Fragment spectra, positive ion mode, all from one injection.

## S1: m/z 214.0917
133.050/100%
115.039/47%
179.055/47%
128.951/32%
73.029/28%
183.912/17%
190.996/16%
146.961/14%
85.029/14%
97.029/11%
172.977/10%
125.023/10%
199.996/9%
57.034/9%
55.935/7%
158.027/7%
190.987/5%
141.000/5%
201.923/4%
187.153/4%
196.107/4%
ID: Fragment formulas: 133.050 C5H9O4+, 115.039 C5H7O3+. Ion C6H16NO7+, likely [M+NH4]+ of C6H12O7; structure open. Likely class: Organooxygen compounds. Confidence 1.00. tR 212 s.
Structure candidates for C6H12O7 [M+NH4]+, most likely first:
  Gluconic acid, O=C(O)C(O)C(O)C(O)C(O)CO, p=22%
  not listed, p=78%

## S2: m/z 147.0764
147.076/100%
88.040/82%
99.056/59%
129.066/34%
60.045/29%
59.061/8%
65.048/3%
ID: Assigned ions: 129.066 C5H9N2O2+, 99.056 C4H7N2O+, 88.040 C3H6NO2+. Ion C5H11N2O3+, likely [M+H]+ of C5H10N2O3; structure open. Confidence 0.85. tR 169 s.

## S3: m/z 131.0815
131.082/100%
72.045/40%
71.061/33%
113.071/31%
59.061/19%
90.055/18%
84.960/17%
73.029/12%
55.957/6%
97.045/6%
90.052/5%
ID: Assigned ions: 113.071 C5H9N2O+, 72.045 C3H6NO+, 71.061 C3H7N2+, 59.061 C2H7N2+. The ion is C5H11N2O2+. Confidence 1.00. tR 181 s.

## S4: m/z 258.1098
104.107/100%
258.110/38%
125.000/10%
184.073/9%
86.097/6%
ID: Neutral losses: C3H6O2 (methyl acetate or propionic acid) to 184.073. Marker ions: 184.073 phosphocholine head group, 104.107 choline. Glycero-3-phosphocholine, C8H20NO6P, [M+H]+, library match (level 2). SMILES C[N+](C)(C)CCOP(=O)([O-])OCC(O)CO No standard was run, so an isomer is possible. Class: Lipids and lipid-like molecules / Glycerophospholipids. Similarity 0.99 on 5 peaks. tR 206 s.

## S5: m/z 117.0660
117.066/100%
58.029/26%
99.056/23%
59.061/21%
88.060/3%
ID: Peaks explained: 99.056 C4H7N2O+, 58.029 C2H4NO+. Ion C4H9N2O2+, likely [M+H]+ of C4H8N2O2; structure open. Confidence 0.93. tR 175 s.
Structure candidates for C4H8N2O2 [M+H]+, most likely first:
  N,N'-Dimethyloxamide, CNC(=O)C(=O)NC, p=10%
  4-hydroxy-1,3-dimethyl-1,3-diazetidin-2-one, CN1C(=O)N(C)C1O, p=3%
  not listed, p=87%

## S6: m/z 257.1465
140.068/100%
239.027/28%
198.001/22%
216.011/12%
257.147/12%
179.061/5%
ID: The ion is C10H22N2NaO4+. Likely class: Carboxylic acids and derivatives. Confidence 0.96. tR 219 s.

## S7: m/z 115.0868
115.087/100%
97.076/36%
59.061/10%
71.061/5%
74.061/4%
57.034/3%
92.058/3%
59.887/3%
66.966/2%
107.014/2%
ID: Main product ions: 97.076 C5H9N2+, 71.061 C3H7N2+, 59.061 C2H7N2+. The ion is C5H11N2O+. Confidence 0.99. tR 181 s.
Structure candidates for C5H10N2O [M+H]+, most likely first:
  2-methyl-1,4,5,6-tetrahydropyrimidin-6-ol, CC1=NCCC(O)N1, p=23%
  not listed, p=77%

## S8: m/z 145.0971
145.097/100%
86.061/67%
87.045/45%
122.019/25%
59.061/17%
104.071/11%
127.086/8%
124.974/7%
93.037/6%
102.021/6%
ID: Main product ions: 87.045 C4H7O2+, 86.061 C4H8NO+. Ion C6H13N2O2+, likely [M+H]+ of C6H12N2O2; structure open. Likely class: Carboxylic acids and derivatives. Confidence 0.98. tR 190 s.
Structure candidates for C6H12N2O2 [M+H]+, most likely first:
  CC(N)=NCCCC(=O)O (in silico), p=12%
  not listed, p=88%

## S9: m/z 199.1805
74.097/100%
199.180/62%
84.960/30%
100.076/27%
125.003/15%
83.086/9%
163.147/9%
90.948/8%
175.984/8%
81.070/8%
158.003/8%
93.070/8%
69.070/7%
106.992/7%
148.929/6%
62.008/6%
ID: Main product ions: 100.076 C5H10NO+, 74.097 C4H12N+. Ion C11H23N2O+, likely [M+H]+ of C11H22N2O; structure open. Likely class: Organic carbonic acids and derivatives. Confidence 0.94. tR 106 s.
Structure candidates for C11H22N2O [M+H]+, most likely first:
  3-cyclohexyl-1,1-diethylurea, CCN(CC)C(=O)NC1CCCCC1, p=30%
  not listed, p=70%

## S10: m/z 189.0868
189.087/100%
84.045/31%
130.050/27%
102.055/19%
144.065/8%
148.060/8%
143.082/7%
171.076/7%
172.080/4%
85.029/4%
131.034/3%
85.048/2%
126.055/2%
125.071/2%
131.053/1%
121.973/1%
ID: Main product ions: 130.050 C5H8NO3+, 102.055 C4H8NO2+, 84.045 C4H6NO+. Ion C7H13N2O4+, likely [M+H]+ of C7H12N2O4; structure open. Likely class: Carboxylic acids and derivatives. Confidence 0.97. tR 206 s.
Structure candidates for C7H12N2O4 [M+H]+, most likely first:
  2-(1-aminoethylideneamino)pentanedioic acid, CC(N)=NC(CCC(=O)O)C(=O)O, p=44%
  2-(ethyldiazenyl)pentanedioic acid, CCN=NC(CCC(=O)O)C(=O)O, p=6%
  2-(methyliminomethylamino)pentanedioic acid, CN=CNC(CCC(=O)O)C(=O)O, p=5%
  not listed, p=45%

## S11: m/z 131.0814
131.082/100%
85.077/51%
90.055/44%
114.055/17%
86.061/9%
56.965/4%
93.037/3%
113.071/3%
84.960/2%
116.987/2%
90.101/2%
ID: Peaks explained: 90.055 C3H8NO2+, 85.077 C4H9N2+. The ion is C5H11N2O2+. Likely class: Carboxylic acids and derivatives. Confidence 1.00. tR 209 s.

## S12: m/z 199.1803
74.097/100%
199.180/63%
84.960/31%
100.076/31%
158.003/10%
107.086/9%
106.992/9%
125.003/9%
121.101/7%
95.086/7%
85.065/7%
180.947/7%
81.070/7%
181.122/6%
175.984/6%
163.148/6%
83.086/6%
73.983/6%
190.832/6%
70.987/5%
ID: Main product ions: 121.101 C9H13+, 107.086 C8H11+, 100.076 C5H10NO+, 95.086 C7H11+, 85.065 C5H9O+, 74.097 C4H12N+. Ion C11H23N2O+, likely [M+H]+ of C11H22N2O; structure open. Confidence 0.94. tR 20 s.
Structure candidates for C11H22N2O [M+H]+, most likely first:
  3-cyclohexyl-1,1-diethylurea, CCN(CC)C(=O)NC1CCCCC1, p=30%
  not listed, p=70%

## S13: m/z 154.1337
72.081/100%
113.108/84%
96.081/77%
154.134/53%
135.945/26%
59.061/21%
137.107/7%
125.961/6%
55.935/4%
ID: The ion is C8H16N3+. Confidence 1.00. tR 205 s.

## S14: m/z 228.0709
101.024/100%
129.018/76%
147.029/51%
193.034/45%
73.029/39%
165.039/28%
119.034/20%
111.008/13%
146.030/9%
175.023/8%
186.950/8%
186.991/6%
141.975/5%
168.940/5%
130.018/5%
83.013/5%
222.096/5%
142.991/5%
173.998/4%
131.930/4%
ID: Main product ions: 193.034 C6H9O7+, 147.029 C5H7O5+, 129.018 C5H5O4+, 101.024 C4H5O3+. Ion C6H14NO8+, likely [M+NH4]+ of C6H10O8; structure open. Confidence 0.96. tR 217 s.
Structure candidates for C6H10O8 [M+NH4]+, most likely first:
  5-formyloxy-2,3,4,5-tetrahydroxypentanoic acid, O=COC(O)C(O)C(O)C(O)C(=O)O, p=39%
  Mucic acid, O=C(O)C(O)C(O)C(O)C(O)C(=O)O, p=8%
  3,4,5,5,6-pentahydroxyoxane-2-carboxylic acid, O=C(O)C1OC(O)C(O)(O)C(O)C1O, p=6%
  3,3,4,5,6-pentahydroxyoxane-2-carboxylic acid, O=C(O)C1OC(O)C(O)C(O)C1(O)O, p=3%
  not listed, p=44%

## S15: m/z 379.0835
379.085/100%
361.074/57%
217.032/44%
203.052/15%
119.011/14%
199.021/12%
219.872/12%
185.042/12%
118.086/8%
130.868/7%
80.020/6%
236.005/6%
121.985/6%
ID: Ion C12H20NaO12+, likely [M+Na]+ of C12H20O12; structure open. Confidence 0.95. tR 214 s.

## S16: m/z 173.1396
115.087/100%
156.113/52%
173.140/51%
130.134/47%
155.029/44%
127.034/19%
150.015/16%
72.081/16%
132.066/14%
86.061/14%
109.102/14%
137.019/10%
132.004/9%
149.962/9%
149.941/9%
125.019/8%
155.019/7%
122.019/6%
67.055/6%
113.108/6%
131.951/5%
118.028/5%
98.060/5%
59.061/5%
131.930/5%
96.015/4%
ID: Main product ions: 156.113 C7H14N3O+, 130.134 C6H16N3+, 115.087 C5H11N2O+, 72.081 C4H10N+. Ion C7H17N4O+, likely [M+H]+ of C7H16N4O; structure open. Confidence 0.93. tR 199 s.

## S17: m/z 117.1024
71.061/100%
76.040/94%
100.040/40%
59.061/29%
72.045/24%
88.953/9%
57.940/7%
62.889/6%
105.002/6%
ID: Main product ions: 72.045 C3H6NO+, 71.061 C3H7N2+, 59.061 C2H7N2+. Ion C5H13N2O+, likely [M+H]+ of C5H12N2O; structure open. Confidence 0.91. tR 193 s.
Structure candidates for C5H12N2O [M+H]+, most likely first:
  Tetramethylurea, CN(C)C(=O)N(C)C, p=33%
  not listed, p=67%

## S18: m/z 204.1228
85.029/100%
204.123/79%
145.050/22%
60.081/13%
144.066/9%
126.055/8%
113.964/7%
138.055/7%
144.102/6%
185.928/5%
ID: Fragments: 145.050 C6H9O4+, 85.029 C4H5O2+. The ion is C9H18NO4+. Likely class: Carboxylic acids and derivatives. Confidence 1.00. tR 204 s.

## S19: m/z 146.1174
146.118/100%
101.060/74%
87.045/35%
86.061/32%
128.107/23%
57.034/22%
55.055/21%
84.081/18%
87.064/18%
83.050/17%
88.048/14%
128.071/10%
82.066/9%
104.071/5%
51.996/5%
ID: Main product ions: 101.060 C5H9O2+, 87.045 C4H7O2+, 86.061 C4H8NO+. The ion is C7H16NO2+. Confidence 1.00. tR 196 s.

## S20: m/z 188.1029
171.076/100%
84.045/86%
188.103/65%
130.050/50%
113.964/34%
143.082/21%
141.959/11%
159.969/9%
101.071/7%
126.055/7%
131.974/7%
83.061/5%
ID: Ion C7H14N3O3+, likely [M+H]+ of C7H13N3O3; structure open. Confidence 0.94. tR 195 s.
Structure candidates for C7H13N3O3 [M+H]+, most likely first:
  CC(=N)NC(=O)CCC(N)C(=O)O (in silico), p=13%
  CC(=O)NC(CCC(=N)N)C(=O)O (in silico), p=5%
  5-amino-2-(1-aminoethylideneamino)-5-oxopentanoic acid, CC(N)=NC(CCC(N)=O)C(=O)O, p=5%
  not listed, p=77%

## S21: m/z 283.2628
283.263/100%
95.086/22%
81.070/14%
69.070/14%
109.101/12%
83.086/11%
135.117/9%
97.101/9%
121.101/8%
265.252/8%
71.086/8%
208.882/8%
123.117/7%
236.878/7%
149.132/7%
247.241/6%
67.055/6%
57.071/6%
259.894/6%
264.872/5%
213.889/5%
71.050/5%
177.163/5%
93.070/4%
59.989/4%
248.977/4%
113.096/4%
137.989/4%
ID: Assigned ions: 95.086 C7H11+, 81.070 C6H9+, 69.070 C5H9+. The ion is C18H35O2+. Confidence 1.00. tR 119 s.

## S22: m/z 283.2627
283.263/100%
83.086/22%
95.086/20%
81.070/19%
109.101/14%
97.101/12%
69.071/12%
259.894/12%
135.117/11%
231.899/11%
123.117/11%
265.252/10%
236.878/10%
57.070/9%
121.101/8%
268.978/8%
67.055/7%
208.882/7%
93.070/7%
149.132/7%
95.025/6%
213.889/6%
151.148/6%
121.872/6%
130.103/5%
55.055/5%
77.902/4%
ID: Fragment formulas: 109.101 C8H13+, 97.101 C7H13+, 95.086 C7H11+, 83.086 C6H11+, 81.070 C6H9+, 69.071 C5H9+. The ion is C18H35O2+. Confidence 1.00. tR 77 s.

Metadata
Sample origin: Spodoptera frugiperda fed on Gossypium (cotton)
Mass spectrometer: Q Exactive
Preparation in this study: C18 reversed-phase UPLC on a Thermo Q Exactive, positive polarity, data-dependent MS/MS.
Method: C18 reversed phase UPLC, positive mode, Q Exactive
Material: larval faeces
Dataset: Massive Cotton pos gutcontent faeces
MassIVE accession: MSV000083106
